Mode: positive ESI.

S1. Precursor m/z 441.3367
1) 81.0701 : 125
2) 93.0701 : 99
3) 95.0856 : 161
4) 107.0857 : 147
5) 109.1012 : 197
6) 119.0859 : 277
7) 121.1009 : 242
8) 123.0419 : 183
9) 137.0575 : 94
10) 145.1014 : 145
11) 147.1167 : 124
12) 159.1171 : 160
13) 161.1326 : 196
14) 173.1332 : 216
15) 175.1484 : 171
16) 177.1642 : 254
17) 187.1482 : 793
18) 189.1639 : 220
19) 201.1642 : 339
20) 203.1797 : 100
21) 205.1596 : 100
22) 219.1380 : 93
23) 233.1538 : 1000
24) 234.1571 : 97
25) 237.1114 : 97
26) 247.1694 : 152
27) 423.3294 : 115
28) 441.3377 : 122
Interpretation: Composition C29H45O3+; not identified further. Confidence 1.00. RT = 5.8 min.
Peak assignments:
441.3377 = C29H45O3+ precursor
247.1694 = C16H23O2+
233.1538 = C15H21O2+
219.1380 = C14H19O2+
205.1596 = C14H21O+
203.1797 = C15H23+
201.1642 = C15H21+
189.1639 = C14H21+
187.1482 = C14H19+
177.1642 = C13H21+
175.1484 = C13H19+
173.1332 = C13H17+
161.1326 = C12H17+
159.1171 = C12H15+
147.1167 = C11H15+
145.1014 = C11H13+
121.1009 = C9H13+
119.0859 = C9H11+
109.1012 = C8H13+
107.0857 = C8H11+
95.0856 = C7H11+
93.0701 = C7H9+
81.0701 = C6H9+

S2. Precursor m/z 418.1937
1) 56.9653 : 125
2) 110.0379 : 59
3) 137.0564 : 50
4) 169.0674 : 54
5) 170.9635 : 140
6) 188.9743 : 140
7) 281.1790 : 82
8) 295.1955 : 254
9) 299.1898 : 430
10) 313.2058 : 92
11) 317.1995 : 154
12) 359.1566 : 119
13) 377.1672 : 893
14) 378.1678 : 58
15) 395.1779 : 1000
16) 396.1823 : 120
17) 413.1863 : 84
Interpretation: Unknown. RT = 5.9 min

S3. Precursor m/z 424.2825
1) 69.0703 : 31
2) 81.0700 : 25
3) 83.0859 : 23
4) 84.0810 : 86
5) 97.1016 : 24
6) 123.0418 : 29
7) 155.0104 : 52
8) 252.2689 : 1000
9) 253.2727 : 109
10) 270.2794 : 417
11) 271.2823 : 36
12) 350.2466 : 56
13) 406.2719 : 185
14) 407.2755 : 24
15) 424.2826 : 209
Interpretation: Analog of LPE O-16:1; mass difference -14.0157, -CH2. That gives C20H42NO6P ([M+H]+). Likely change: one CH2 fewer (demethylated form or lower homolog). The scaffold is a hypothesis. RT = 6.0 min.
Peak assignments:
424.2826 = C20H43NO6P+ precursor
406.2719 = C20H41NO5P+ loss of H2O
350.2466 = C17H37NO4P+ loss of C3H6O2
270.2794 = C17H36NO+
252.2689 = C17H34N+
155.0104 = C3H8O5P+
97.1016 = C7H13+
84.0810 = C5H10N+
83.0859 = C6H11+
81.0700 = C6H9+
69.0703 = C5H9+

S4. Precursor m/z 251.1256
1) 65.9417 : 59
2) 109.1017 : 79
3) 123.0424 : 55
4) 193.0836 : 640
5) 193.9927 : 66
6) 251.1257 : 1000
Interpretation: Composition C12H20NaO4+; not identified further. Confidence 0.98. RT = 6.1 min.
Peak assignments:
251.1257 = C12H20NaO4+ precursor
193.0836 = C9H14NaO3+ loss of C3H6O
123.0424 = C5H8NaO2+
109.1017 = C8H13+

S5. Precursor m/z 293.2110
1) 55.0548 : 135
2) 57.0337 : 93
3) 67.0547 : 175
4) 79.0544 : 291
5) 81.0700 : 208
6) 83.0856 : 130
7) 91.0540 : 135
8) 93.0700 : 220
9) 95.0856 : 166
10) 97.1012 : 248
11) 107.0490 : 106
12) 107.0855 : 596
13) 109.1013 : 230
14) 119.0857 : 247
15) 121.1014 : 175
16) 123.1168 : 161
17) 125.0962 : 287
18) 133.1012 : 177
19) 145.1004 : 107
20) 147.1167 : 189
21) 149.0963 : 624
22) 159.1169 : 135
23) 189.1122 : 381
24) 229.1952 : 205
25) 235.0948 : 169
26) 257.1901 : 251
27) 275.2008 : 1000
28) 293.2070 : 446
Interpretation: Composition C18H29O3+; not identified further. Class: Fatty Acyls. Confidence 1.00. RT = 6.2 min.
Peak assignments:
275.2008 = C18H27O2+ loss of H2O
257.1901 = C18H25O+ loss of 2 H2O
229.1952 = C17H25+ loss of CH2O2 + H2O
159.1169 = C12H15+
149.0963 = C10H13O+
147.1167 = C11H15+
145.1004 = C11H13+
133.1012 = C10H13+
125.0962 = C8H13O+
123.1168 = C9H15+
121.1014 = C9H13+
119.0857 = C9H11+
109.1013 = C8H13+
107.0855 = C8H11+
107.0490 = C7H7O+
97.1012 = C7H13+
95.0856 = C7H11+
93.0700 = C7H9+
91.0540 = C7H7+
83.0856 = C6H11+
81.0700 = C6H9+
79.0544 = C6H7+
67.0547 = C5H7+
57.0337 = C3H5O+
55.0548 = C4H7+

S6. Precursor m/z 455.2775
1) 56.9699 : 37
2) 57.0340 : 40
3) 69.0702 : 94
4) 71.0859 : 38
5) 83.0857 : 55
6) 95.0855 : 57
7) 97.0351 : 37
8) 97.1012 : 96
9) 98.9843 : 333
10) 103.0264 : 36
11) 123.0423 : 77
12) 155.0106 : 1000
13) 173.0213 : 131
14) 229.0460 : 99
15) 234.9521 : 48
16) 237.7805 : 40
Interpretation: Composition C21H44O8P+; not identified further. Confidence 0.98. RT = 6.3 min.
Peak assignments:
173.0213 = C3H10O6P+
155.0106 = C3H8O5P+
98.9843 = H4O4P+
97.1012 = C7H13+
95.0855 = C7H11+
83.0857 = C6H11+
69.0702 = C5H9+
57.0340 = C3H5O+

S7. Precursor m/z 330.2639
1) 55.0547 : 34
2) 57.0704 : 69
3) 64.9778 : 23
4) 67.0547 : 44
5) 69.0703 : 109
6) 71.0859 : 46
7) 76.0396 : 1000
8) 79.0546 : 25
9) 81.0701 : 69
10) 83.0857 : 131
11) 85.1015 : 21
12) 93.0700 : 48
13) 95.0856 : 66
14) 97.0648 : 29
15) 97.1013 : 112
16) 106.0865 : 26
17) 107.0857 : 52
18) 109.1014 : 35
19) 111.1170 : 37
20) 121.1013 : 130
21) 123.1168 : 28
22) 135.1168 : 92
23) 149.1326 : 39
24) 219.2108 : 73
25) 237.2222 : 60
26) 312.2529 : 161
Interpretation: Putatively 3-hydroxyhexadecanoyl glycine (C18H35NO4, [M+H]+): CCCCCCCCCCCCCC(O)CC(=O)NCC(=O)O Chain, branch and double-bond positions are not determined. RT = 6.5 min.
Peak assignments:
312.2529 = C18H34NO3+ loss of H2O
237.2222 = C16H29O+ loss of C2H7NO3
219.2108 = C16H27+
149.1326 = C11H17+
135.1168 = C10H15+
123.1168 = C9H15+
121.1013 = C9H13+
111.1170 = C8H15+
109.1014 = C8H13+
107.0857 = C8H11+
97.1013 = C7H13+
97.0648 = C6H9O+
95.0856 = C7H11+
93.0700 = C7H9+
85.1015 = C6H13+
83.0857 = C6H11+
81.0701 = C6H9+
79.0546 = C6H7+
76.0396 = C2H6NO2+
71.0859 = C5H11+
69.0703 = C5H9+
67.0547 = C5H7+
57.0704 = C4H9+
55.0547 = C4H7+

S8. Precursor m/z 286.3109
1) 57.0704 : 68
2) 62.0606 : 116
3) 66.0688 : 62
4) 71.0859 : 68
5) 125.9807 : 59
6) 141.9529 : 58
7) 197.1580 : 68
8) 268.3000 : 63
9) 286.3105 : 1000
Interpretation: Ion C18H40NO+, likely [M+H]+ of C18H39NO; structure open. Confidence 0.90. RT = 6.5 min.
Peak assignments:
286.3105 = C18H40NO+ precursor
268.3000 = C18H38N+ loss of H2O
71.0859 = C5H11+
62.0606 = C2H8NO+
57.0704 = C4H9+

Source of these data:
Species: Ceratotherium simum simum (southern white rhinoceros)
Instrument: Q Exactive
Setting: zoo
Sex: female
Extract: methanol-water (1:1)
Material: feces
Method: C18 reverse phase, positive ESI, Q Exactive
Health: healthy
Latitude and longitude as deposited: 32.88 N, 117.23 W
Title: SD Zoo - Rhino fecal samples 2019
Keywords: Rhino, fecal
Accession: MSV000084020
